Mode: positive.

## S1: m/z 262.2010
strong (>30%): 227.1643 [C13H23O3+ (H2O + NH3 lost)] 127.1117 [C8H15O+] 109.1012 [C8H13+] 209.1537 [C13H21O2+ (2 H2O + NH3 lost)] 151.1118 [C10H15O+]
medium (5-30%): 123.0804 [C8H11O+] 191.1430 [C13H19O+ (H9NO3 lost)] 228.1676 71.0494 [C4H7O+] 169.1224 [C10H17O2+ (C3H11NO2 lost)] 125.0961 [C8H13O+] 210.1571 99.0805 [C6H11O+] 99.0441 [C5H7O2+] 127.0754 [C7H11O2+] 149.1326 [C11H17+] 173.1325 [C13H17+ (H11NO4 lost)] 133.1012 [C10H13+] 227.1316 85.0649 [C5H9O+] 128.1150 97.1012 [C7H13+] 189.1121 [C9H17O4+ (C4H11N lost)] 167.1431 [C11H19O+ (C2H9NO3 lost)] 110.1045 121.1012 [C9H13+] 107.0855 [C8H11+] 245.1381
Annotation: Ion C13H28NO4+, likely [M+NH4]+ of C13H24O4; structure open. Estimated probability 0.99. Observed at 130 s.
Candidates for C13H24O4 [M+NH4]+, with the chance of each: 11% CC(=O)CCC(O)C1(C)CCC(C(C)(C)O)O1 | 89% something else

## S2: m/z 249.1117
strong (>30%): 249.1119 [C14H17O4+ precursor]
medium (5-30%): 159.0805 [C11H11O+ (C3H6O3 lost)] 187.0754 [C12H11O2+ (C2H6O2 lost)] 131.0855 [C10H11+] 189.0910 [C12H13O2+ (C2H4O2 lost)] 204.0783 [C12H12O3+•] 161.0962 [C11H13O+ (C3H4O3 lost)] 231.1019 [C14H15O3+ (H2O lost)] 129.0699 [C10H9+] 173.0961 [C12H13O+ (C2H4O3 lost)] 189.1272 157.0650 [C11H9O+ (C3H8O3 lost)] 231.1383 171.0801 [C12H11O+ (C2H6O3 lost)]
weak (<5%): 109.0648 [C7H9O+] 99.0440 [C5H7O2+] 191.1065 [C12H15O2+ (C2H2O2 lost)] 135.0804 [C9H11O+] 59.0496 [C3H7O+] 145.1009 [C11H13+] 107.0855 [C8H11+] 171.1168 [C13H15+ (CH2O4 lost)] 143.0855 [C11H11+] 149.0962 [C10H13O+] 199.0757 [C13H11O2+ (CH6O2 lost)] 216.0786 [C13H12O3+•] 133.1011 [C10H13+] 221.1172 [C13H17O3+ (CO lost)]
Annotation: The ion is C14H17O4+. Estimated probability 1.00. Observed at 129 s.

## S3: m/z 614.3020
strong (>30%): 253.1434 [C14H21O4+] 235.1329 [C14H19O3+] 217.1226 [C14H17O2+]
medium (5-30%): 121.0648 [C8H9O+] 289.1641 [C14H25O6+] 271.1537 [C14H23O5+] 85.0286 [C4H5O2+] 211.1330 [C12H19O3+] 193.1223 [C12H17O2+] 167.0704 [C9H11O3+] 254.1467 199.1119 [C14H15O+] 175.1118 [C12H15O+] 181.0496 [C9H9O4+] 236.1364 207.1381 [C13H19O2+] 157.0860 [C8H13O3+] 147.1169 [C11H15+] 189.1273 [C13H17O+] 71.0495 [C4H7O+] 218.1260 139.0753 [C8H11O2+] 109.0649 [C7H9O+] 129.0547 [C6H9O3+] 93.0698 [C7H9+] 157.1012 [C12H13+] 171.1171 [C13H15+] 97.0650 [C6H9O+]
Annotation: Ion C26H48NO15+, likely [M+NH4]+ of C26H44O15; structure open. Estimated probability 0.99. Observed at 124 s.

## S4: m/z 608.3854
strong (>30%): 89.0598 [C4H9O2+] 133.0860 [C6H13O3+]
medium (5-30%): 177.1123 [C8H17O4+] 87.0442 [C4H7O2+]
Annotation: [M+NH4]+ of C26H54O14. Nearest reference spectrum HO-PEG13-OH, C(O)COCCOCCOCCOCCOCCOCCOCCOCCOCCOCCOCCOCCO; the fit is partial, so an isomer is as likely. Observed at 127 s.

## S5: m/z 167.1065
strong (>30%): 149.0963 [C10H13O+ (H2O lost)] 107.0856 [C8H11+ (C2H4O2 lost)] 167.1068 [C10H15O2+ precursor] 84.9599
medium (5-30%): 121.1012 [C9H13+ (CH2O2 lost)] 109.0649 [C7H9O+ (C3H6O lost)] 150.0998 93.0700 [C7H9+ (C3H6O2 lost)] 81.0701 [C6H9+ (C4H6O2 lost)] 108.0889 79.0545 [C6H7+ (C4H8O2 lost)] 102.9704 131.0856 [C10H11+ (2 H2O lost)] 105.0700 [C8H9+ (C2H6O2 lost)] 127.0754 [C7H11O2+ (C3H4 lost)]
weak (<5%): 97.0649 [C6H9O+ (C4H6O lost)] 71.0495 [C4H7O+ (C6H8O lost)] 125.0963 [C8H13O+ (C2H2O lost)] 105.0336 [C7H5O+ (C3H10O lost)]
Annotation: The ion is C10H15O2+. Estimated probability 1.00. Observed at 124 s.

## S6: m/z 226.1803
strong (>30%): 226.1803 [C13H24NO2+ precursor] 116.0706 123.0804 [C8H11O+] 99.0441 [C5H7O2+] 151.1118 [C10H15O+ (C3H9NO lost)] 209.1536 [C13H21O2+ (NH3 lost)] 98.0601
medium (5-30%): 71.0495 [C4H7O+] 133.1012 [C10H13+ (C3H11NO2 lost)] 109.1012 [C8H13+] 125.0961 [C8H13O+] 191.1430 [C13H19O+ (H2O + NH3 lost)] 149.0962 [C10H13O+ (C3H11NO lost)] 165.0547 99.0804 [C6H11O+] 121.1012 [C9H13+] 107.0855 [C8H11+] 173.1325 [C13H17+ (2 H2O + NH3 lost)] 93.0699 [C7H9+] 207.1377 119.0856 [C9H11+] 109.0648 [C7H9O+] 127.0753 [C7H11O2+ (C6H13N lost)] 95.0855 [C7H11+] 135.0804 153.0910 [C9H13O2+ (C4H11N lost)] 179.1066 85.0649 [C5H9O+]
Annotation: The ion is C13H24NO2+. Estimated probability 0.96. Observed at 128 s.

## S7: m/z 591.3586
strong (>30%): 89.0598 [C4H9O2+ from *CCOCCO] 133.0860 [C6H13O3+ from *CCOCCOCCO]
medium (5-30%): 87.0442 [C4H7O2+] 177.1122 [C8H17O4+ from *CCOCCOCCOCCO]
weak (<5%): 103.0390
Annotation: Level 2: HO-PEG13-OH | C26H54O14 | [M+H]+ | OCCOCCOCCOCCOCCOCCOCCOCCOCCOCCOCCOCCOCCO Stereochemistry is not determined. Observed at 127 s.

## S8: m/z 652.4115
strong (>30%): 89.0598 [C4H9O2+] 133.0860 [C6H13O3+]
medium (5-30%): 87.0442 [C4H7O2+] 177.1123 [C8H17O4+]
weak (<5%): 131.0703 [C6H11O3+]
Annotation: [M+NH4]+ of C28H58O15. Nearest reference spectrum HO-PEG14-OH, O(CCOCCOCCOCCOCCOCCO)CCOCCOCCOCCOCCOCCOCCOCCO; the fit is partial, so an isomer is as likely. Observed at 130 s.

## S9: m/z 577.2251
strong (>30%): 577.2261 [C27H38NaO12+ precursor]
medium (5-30%): 89.0598 [C4H9O2+] 133.0861 [C6H13O3+] 145.0860 [C7H13O3+] 101.0599 [C5H9O2+] 126.0222 87.0442 [C4H7O2+] 177.1125 [C8H17O4+]
weak (<5%): 462.2672 57.0340 [C3H5O+] 167.0702 [C9H11O3+] 59.0497 [C3H7O+] 99.0442 [C5H7O2+] 243.0831 [C9H16NaO6+] 337.2526 267.1560 [C13H24NaO4+] 107.0856 [C8H11+] 189.0526 [C9H10NaO3+] 73.0288 [C3H5O2+] 119.0855 [C9H11+] 95.0856 [C7H11+] 121.1013 [C9H13+] 145.1011 [C11H13+] 189.1122 [C9H17O4+] 93.0700 [C7H9+] 109.1012 [C8H13+] 168.0741 81.0701 [C6H9+]
Annotation: Ion C27H38NaO12+, likely [M+Na]+ of C27H38O12; structure open. Estimated probability 0.94. Observed at 132 s.
Candidates for C27H38O12 [M+Na]+, with the chance of each: 38% Ssioriside, COc1cc(CC(CO)C(COC2OCC(O)C(O)C2O)Cc2cc(OC)c(O)c(OC)c2)cc(OC)c1O | 62% something else

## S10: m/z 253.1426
strong (>30%): 87.0442 [C4H7O2+] 217.1229 [C14H17O2+ (2 H2O lost)] 235.1332 [C14H19O3+ (H2O lost)] 253.1426 [C14H21O4+ precursor] 121.0648 [C8H9O+] 104.1070 109.0648 [C7H9O+] 99.0442 [C5H7O2+] 107.0856 [C8H11+] 81.0701 [C6H9+] 199.1119 [C14H15O+ (3 H2O lost)] 95.0492 [C6H7O+]
medium (5-30%): 189.1272 [C13H17O+ (CH2O2 + H2O lost)] 175.1123 [C12H15O+ (C2H6O3 lost)] 97.0648 [C6H9O+] 93.0699 [C7H9+] 135.0805 [C9H11O+] 59.0496 [C3H7O+] 195.1018 [C11H15O3+ (C3H6O lost)] 179.0707 [C10H11O3+ (C4H10O lost)] 95.0855 [C7H11+] 119.0856 [C9H11+] 123.0806 [C8H11O+] 147.1167 [C11H15+] 149.0964 [C10H13O+] 125.0963 [C8H13O+] 133.1011 [C10H13+] 207.1377 [C13H19O2+ (CH2O2 lost)]
Annotation: The ion is C14H21O4+. Estimated probability 0.95. Observed at 125 s.

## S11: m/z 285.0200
strong (>30%): 156.0114 [C6H6NO2S+] 108.0444 [C6H6NO+]
medium (5-30%): 92.0495 [C6H6N+] 285.0203 [C10H10ClN4O2S+ precursor] 157.0150
Annotation: [M+H]+ of Sulfachloropyridazine (C10H9ClN4O2S); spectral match. Clc1ccc(NS(=O)(=O)c2ccc(N)cc2)nn1 The isomer Sulfaclozine (Nc1ccc(S(=O)(=O)Nc2cncc(Cl)n2)cc1) fits about as well. Observed at 129 s.

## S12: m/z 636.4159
strong (>30%): 89.0598 [C4H9O2+] 133.0860 [C6H13O3+]
medium (5-30%): 87.0442 [C4H7O2+] 177.1123 [C8H17O4+]
weak (<5%): 131.0704 [C6H11O3+] 90.0631
Annotation: Ion C28H62NO14+, likely [M+NH4]+ of C28H58O14; structure open. Class: Organooxygen compounds. Estimated probability 0.94. Observed at 129 s.
Candidates for C28H58O14 [M+NH4]+, with the chance of each: 19% CCOCCOCCOCCOCCOCCOCCOCCOCCOCCOCCOCCOCCOCCO | 13% OCCOCCOCCOCCOCCOCCOCCCCOCCOCCOCCOCCOCCOCCO (in silico) | 68% something else

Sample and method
Source: Homo sapiens
MS platform: Q Exactive
Sample metadata: method: C18 reverse phase, positive ESI, Q Exactive; time: day 1; extract: ethanol-water (9:1); material: feces
